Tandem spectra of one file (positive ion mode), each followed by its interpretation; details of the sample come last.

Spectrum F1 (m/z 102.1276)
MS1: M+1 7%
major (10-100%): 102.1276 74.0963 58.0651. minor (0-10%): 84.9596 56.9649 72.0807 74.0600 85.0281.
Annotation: C6H16N+; most likely C6H15N as [M+H]+. No structure assigned. Class: Organonitrogen compounds. Estimated probability 0.99. RT = 0.7 min Collision energy 60.
Structure candidates for C6H15N [M+H]+, most likely first: Triethylamine, CCN(CC)CC (43%); not listed (57%)
Peaks: m/z 102.1276 precursor; m/z 74.0963 C4H12N+; m/z 72.0807 C4H10N+; m/z 58.0651 C3H8N+

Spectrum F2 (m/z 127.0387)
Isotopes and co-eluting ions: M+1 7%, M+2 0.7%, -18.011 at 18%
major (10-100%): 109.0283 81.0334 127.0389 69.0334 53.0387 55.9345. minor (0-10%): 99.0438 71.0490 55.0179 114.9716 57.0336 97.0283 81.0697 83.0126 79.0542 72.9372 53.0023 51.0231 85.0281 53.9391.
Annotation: Composition C6H7O3+; not identified further. Class: Organooxygen compounds. Estimated probability 1.00. RT = 0.2 min Collision energy 60.
Peaks: m/z 127.0389 precursor; m/z 109.0283 C6H5O2+; m/z 99.0438 C5H7O2+; m/z 81.0334 C5H5O+; m/z 69.0334 C4H5O+; m/z 53.0387 C4H5+

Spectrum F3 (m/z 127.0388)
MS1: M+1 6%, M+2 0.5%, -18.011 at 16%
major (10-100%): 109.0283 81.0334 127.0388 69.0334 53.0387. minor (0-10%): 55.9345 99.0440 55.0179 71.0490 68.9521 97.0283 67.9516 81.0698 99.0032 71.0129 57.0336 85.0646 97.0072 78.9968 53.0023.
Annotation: Composition C6H7O3+; not identified further. Class: Organooxygen compounds. Estimated probability 1.00. RT = 0.5 min Collision energy 60.
Peaks: m/z 127.0388 precursor; m/z 109.0283 C6H5O2+; m/z 99.0440 C5H7O2+; m/z 81.0334 C5H5O+; m/z 69.0334 C4H5O+; m/z 55.0179 C3H3O+; m/z 53.0387 C4H5+

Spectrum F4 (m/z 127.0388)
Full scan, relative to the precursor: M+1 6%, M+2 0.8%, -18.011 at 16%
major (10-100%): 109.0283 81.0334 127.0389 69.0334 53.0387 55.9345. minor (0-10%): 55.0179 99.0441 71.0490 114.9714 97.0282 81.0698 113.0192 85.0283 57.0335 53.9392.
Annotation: Composition C6H7O3+; not identified further. Class: Organooxygen compounds. Estimated probability 1.00. RT = 0.8 min Collision energy 60.
Peaks: m/z 127.0389 precursor; m/z 109.0283 C6H5O2+; m/z 81.0334 C5H5O+; m/z 69.0334 C4H5O+; m/z 53.0387 C4H5+

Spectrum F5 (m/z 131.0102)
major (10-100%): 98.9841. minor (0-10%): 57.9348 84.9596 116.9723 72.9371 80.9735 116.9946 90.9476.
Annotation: Composition C6H4NaO2+; not identified further. Another ion of the same compound would help confirm this. Estimated probability 0.94. RT = 0.7 min Collision energy 60.

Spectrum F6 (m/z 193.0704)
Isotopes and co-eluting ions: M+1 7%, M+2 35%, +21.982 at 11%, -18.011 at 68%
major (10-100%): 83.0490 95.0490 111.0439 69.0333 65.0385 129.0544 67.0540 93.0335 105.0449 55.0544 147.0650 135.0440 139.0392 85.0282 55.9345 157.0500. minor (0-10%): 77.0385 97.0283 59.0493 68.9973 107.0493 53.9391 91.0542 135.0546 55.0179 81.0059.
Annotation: [M+H]+ of Quinic acid (C7H12O6); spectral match. O=C(O)C1(O)CC(O)C(O)C(O)C1 A positional isomer or stereoisomer could give the same spectrum. Class: Organooxygen compounds. RT = 0.1 min Collision energy 60.
Peaks: m/z 139.0392 C7H7O3+; m/z 129.0544 C6H9O3+; m/z 111.0439 C6H7O2+; m/z 97.0283 C5H5O2+; m/z 95.0490 C6H7O+; m/z 93.0335 C6H5O+; m/z 85.0282 C4H5O2+; m/z 83.0490 C5H7O+; m/z 69.0333 C4H5O+; m/z 67.0540 C5H7+; m/z 65.0385 C5H5+; m/z 55.0544 C4H7+; m/z 55.0179 C3H3O+

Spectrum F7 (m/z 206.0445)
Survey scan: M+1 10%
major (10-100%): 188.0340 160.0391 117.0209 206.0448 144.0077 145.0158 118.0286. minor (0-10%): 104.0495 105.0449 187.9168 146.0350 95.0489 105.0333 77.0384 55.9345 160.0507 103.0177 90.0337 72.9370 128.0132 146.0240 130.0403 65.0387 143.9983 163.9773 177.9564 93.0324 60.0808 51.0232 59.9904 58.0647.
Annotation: C10H8NO4+; most likely C10H7NO4 as [M+H]+. No structure assigned. Estimated probability 0.97. RT = 0.8 min Collision energy 60.
Peaks: m/z 206.0448 precursor; m/z 188.0340 C10H6NO3+; m/z 160.0391 C9H6NO2+; m/z 118.0286 C7H4NO+; m/z 105.0333 C7H5O+; m/z 104.0495 C7H6N+; m/z 77.0384 C6H5+

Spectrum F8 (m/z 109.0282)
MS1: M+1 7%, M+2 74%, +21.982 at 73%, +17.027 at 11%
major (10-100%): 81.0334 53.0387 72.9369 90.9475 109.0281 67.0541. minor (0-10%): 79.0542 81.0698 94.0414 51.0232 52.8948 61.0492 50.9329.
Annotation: Composition C6H5O2+; not identified further. Estimated probability 1.00. RT = 0.6 min Collision energy 60.
Structure candidates, most likely first: 5-Hydroxymethyl-2-furancarboxaldehyde, O=Cc1ccc(CO)o1 as [M+H-H2O]+ (9%); pyrylium-3-carbaldehyde, O=Cc1ccc[o+]c1 as [M]+ (4%); 1,4-benzoquinone, O=C1C=CC(=O)C=C1 as [M+H]+ (4%); 4-oxohexa-2,5-dienoic acid, C=CC(=O)C=CC(=O)O as [M+H-H2O]+ (4%); not listed (79%)
Peaks: m/z 109.0281 precursor; m/z 81.0334 C5H5O+; m/z 53.0387 C4H5+

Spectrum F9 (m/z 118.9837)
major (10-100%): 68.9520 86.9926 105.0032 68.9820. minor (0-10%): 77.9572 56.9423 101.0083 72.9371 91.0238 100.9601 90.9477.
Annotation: No annotation. RT = 0.4 min Collision energy 60.

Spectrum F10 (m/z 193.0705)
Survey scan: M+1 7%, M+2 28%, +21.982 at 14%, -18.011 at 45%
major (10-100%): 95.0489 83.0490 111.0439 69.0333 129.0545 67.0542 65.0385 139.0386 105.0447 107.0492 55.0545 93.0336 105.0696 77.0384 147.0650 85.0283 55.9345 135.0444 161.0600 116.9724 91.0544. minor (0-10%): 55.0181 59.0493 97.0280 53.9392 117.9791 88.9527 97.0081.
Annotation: Tentative: Quinic acid (C7H12O6, [M+H]+), C1(O)(C(=O)O)CC(O)C(O)C(O)C1, or a close isomer. Class: Organic oxygen compounds / Organooxygen compounds. RT = 0.8 min Collision energy 60.
Peaks: m/z 139.0386 C7H7O3+; m/z 129.0545 C6H9O3+; m/z 111.0439 C6H7O2+; m/z 97.0280 C5H5O2+; m/z 95.0489 C6H7O+; m/z 93.0336 C6H5O+; m/z 85.0283 C4H5O2+; m/z 83.0490 C5H7O+; m/z 69.0333 C4H5O+; m/z 67.0542 C5H7+; m/z 65.0385 C5H5+; m/z 55.0545 C4H7+; m/z 55.0181 C3H3O+

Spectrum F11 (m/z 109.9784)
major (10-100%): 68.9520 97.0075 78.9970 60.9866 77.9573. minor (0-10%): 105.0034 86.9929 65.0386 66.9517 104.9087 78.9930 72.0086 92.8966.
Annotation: Not annotated. RT = 0.4 min Collision energy 60.

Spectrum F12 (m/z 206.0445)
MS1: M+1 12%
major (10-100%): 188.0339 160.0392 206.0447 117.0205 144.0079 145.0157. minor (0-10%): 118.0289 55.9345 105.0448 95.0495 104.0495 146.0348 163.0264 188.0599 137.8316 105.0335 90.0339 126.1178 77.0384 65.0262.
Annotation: C10H8NO4+; most likely C10H7NO4 as [M+H]+. No structure assigned. Estimated probability 0.97. RT = 0.6 min Collision energy 60.
Peaks: m/z 206.0447 precursor; m/z 188.0339 C10H6NO3+; m/z 160.0392 C9H6NO2+; m/z 118.0289 C7H4NO+; m/z 104.0495 C7H6N+

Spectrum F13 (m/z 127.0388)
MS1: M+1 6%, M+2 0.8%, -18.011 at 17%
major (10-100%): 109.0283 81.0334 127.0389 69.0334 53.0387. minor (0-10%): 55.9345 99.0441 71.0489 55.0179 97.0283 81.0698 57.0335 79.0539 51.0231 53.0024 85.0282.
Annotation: Composition C6H7O3+; not identified further. Class: Organooxygen compounds. Estimated probability 1.00. RT = 0.6 min Collision energy 60.
Peaks: m/z 127.0389 precursor; m/z 109.0283 C6H5O2+; m/z 99.0441 C5H7O2+; m/z 81.0334 C5H5O+; m/z 69.0334 C4H5O+; m/z 53.0387 C4H5+

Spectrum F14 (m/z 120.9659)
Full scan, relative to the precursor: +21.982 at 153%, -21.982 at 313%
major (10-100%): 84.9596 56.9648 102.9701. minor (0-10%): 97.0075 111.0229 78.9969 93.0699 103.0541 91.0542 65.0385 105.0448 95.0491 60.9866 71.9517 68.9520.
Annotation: Unassigned. RT = 0.5 min Collision energy 60.

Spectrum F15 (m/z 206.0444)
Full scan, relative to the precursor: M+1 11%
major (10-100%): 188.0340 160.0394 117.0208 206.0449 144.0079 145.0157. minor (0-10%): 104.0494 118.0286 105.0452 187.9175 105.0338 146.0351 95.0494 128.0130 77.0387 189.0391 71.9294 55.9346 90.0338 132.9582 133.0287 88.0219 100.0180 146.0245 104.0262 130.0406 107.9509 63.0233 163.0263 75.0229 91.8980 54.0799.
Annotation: C10H8NO4+; most likely C10H7NO4 as [M+H]+. No structure assigned. Estimated probability 0.97. RT = 0.1 min Collision energy 60.
Peaks: m/z 206.0449 precursor; m/z 188.0340 C10H6NO3+; m/z 160.0394 C9H6NO2+; m/z 118.0286 C7H4NO+; m/z 105.0338 C7H5O+; m/z 104.0494 C7H6N+

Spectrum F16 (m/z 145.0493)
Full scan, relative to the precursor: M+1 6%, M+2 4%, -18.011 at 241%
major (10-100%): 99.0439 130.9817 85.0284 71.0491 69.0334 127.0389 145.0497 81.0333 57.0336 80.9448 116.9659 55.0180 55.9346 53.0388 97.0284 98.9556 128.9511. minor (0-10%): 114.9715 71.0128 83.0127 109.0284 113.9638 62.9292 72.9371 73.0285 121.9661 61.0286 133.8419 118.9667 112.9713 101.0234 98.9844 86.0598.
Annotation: Composition C6H9O4+; not identified further. Estimated probability 1.00. RT = 0.6 min Collision energy 60.
Peaks: m/z 145.0497 precursor; m/z 127.0389 C6H7O3+; m/z 109.0284 C6H5O2+; m/z 99.0439 C5H7O2+; m/z 97.0284 C5H5O2+; m/z 85.0284 C4H5O2+; m/z 83.0127 C4H3O2+; m/z 81.0333 C5H5O+; m/z 73.0285 C3H5O2+; m/z 71.0491 C4H7O+; m/z 71.0128 C3H3O2+; m/z 69.0334 C4H5O+; m/z 61.0286 C2H5O2+; m/z 57.0336 C3H5O+; m/z 55.0180 C3H3O+; m/z 53.0388 C4H5+

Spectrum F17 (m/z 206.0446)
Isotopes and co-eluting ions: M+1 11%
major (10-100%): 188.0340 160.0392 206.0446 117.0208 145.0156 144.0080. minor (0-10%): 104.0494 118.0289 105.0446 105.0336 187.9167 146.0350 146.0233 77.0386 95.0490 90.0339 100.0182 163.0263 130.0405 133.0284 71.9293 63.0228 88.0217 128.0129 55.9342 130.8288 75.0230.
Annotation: C10H8NO4+; most likely C10H7NO4 as [M+H]+. No structure assigned. Estimated probability 0.97. RT = 0.5 min Collision energy 60.
Peaks: m/z 206.0446 precursor; m/z 188.0340 C10H6NO3+; m/z 160.0392 C9H6NO2+; m/z 118.0289 C7H4NO+; m/z 105.0336 C7H5O+; m/z 104.0494 C7H6N+

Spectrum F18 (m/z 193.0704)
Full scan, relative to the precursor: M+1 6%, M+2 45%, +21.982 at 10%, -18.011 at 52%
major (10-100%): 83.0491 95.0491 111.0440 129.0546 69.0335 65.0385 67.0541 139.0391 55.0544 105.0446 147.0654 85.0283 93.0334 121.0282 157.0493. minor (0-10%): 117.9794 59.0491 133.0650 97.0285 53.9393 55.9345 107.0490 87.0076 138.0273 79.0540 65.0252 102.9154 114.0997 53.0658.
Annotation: C7H12O6, seen as [M+H]+. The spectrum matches Quinic acid, O=C(O)C1(O)CC(O)C(O)C(O)C1 (MSI level 2). Belongs to Organooxygen compounds. RT = 0.6 min Collision energy 60.
Peaks: m/z 147.0654 C6H11O4+; m/z 139.0391 C7H7O3+; m/z 129.0546 C6H9O3+; m/z 121.0282 C7H5O2+; m/z 111.0440 C6H7O2+; m/z 97.0285 C5H5O2+; m/z 95.0491 C6H7O+; m/z 93.0334 C6H5O+; m/z 87.0076 C3H3O3+; m/z 85.0283 C4H5O2+; m/z 83.0491 C5H7O+; m/z 69.0335 C4H5O+; m/z 67.0541 C5H7+; m/z 65.0385 C5H5+; m/z 55.0544 C4H7+

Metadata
Instrument: Thermo Q Exactive Orbitrap
Run type: standard
Method: positive mode
Material: cytokinins mix
Sample: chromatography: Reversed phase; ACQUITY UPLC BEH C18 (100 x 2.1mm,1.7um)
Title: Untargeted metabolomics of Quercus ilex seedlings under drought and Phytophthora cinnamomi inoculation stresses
